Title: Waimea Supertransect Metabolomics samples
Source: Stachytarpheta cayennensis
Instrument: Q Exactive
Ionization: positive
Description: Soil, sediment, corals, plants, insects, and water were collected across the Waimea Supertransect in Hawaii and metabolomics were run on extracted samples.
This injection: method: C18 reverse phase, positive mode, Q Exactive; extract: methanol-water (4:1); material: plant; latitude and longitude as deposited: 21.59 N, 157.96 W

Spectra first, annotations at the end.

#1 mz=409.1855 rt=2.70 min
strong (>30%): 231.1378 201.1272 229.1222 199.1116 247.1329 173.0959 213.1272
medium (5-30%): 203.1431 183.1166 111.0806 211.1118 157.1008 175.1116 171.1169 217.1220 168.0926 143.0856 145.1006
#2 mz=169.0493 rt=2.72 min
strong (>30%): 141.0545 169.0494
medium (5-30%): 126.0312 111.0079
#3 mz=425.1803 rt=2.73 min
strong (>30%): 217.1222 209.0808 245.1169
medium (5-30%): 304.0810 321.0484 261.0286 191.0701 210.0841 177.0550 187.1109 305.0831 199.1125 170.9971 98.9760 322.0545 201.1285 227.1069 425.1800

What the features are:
1 (409.1855): The ion is C21H29O8+.
Chance of each structure: CC1=C(COC2OC(CO)C(O)C(O)C2O)C2=C(C)C3(CC3)C(C)(O)C(=O)C2=C1 as [M+H]+ (in silico) 0.07; Cc1c(CCOC2OC(CO)C(O)C(O)C2O)c(CO)cc2c1C(=O)C(C)(C)C2O as [M+H-H2O]+ 0.05; CC1=C(COC2COC(O)(CO)C(O)C2O)C2=C(C)C3(CC3)C(C)(O)C(=O)C2=C1 as [M+H]+ 0.03; something else 0.85
Peak formulas, by exact mass: 247.1329 C15H19O3+; 231.1378 C15H19O2+; 229.1222 C15H17O2+; 217.1220 C14H17O2+; 213.1272 C15H17O+; 211.1118 C15H15O+; 203.1431 C14H19O+; 201.1272 C14H17O+; 199.1116 C14H15O+; 183.1166 C14H15+; 175.1116 C12H15O+; 173.0959 C12H13O+; 171.1169 C13H15+; 168.0926 C13H12+•; 157.1008 C12H13+; 145.1006 C11H13+; 143.0856 C11H11+; 111.0806 C7H11O+
2 (169.0493): Likely formula C8H8O4 ([M+H]+, ion C8H9O4+). (p = 0.82).
Chance of each structure for C8H8O4 [M+H]+: 2,6-Dimethoxyquinone, COC1=CC(=O)C=C(OC)C1=O 0.30; 2,5-Dimethoxy-1,4-benzoquinone, COC1=CC(=O)C(OC)=CC1=O 0.17; 4,5-dimethoxycyclohexa-3,5-diene-1,2-dione, COC1=CC(=O)C(=O)C=C1OC 0.09; 3,5-dimethoxycyclohexa-3,5-diene-1,2-dione, COC1=CC(=O)C(=O)C(OC)=C1 0.05; something else 0.39
Peak formulas, by exact mass: 169.0494 C8H9O4+ (precursor); 141.0545 C7H9O3+ loss of CO; 126.0312 C6H6O3+•; 111.0079 C5H3O3+ loss of C3H6O
3 (425.1803): The ion is C21H29O9+.
Peak formulas, by exact mass: 425.1800 C21H29O9+ (precursor); 245.1169 C15H17O3+; 227.1069 C15H15O2+; 217.1222 C14H17O2+; 209.0808 C11H13O4+; 201.1285 C14H17O+; 199.1125 C14H15O+; 191.0701 C11H11O3+; 187.1109 C13H15O+; 177.0550 C10H9O3+
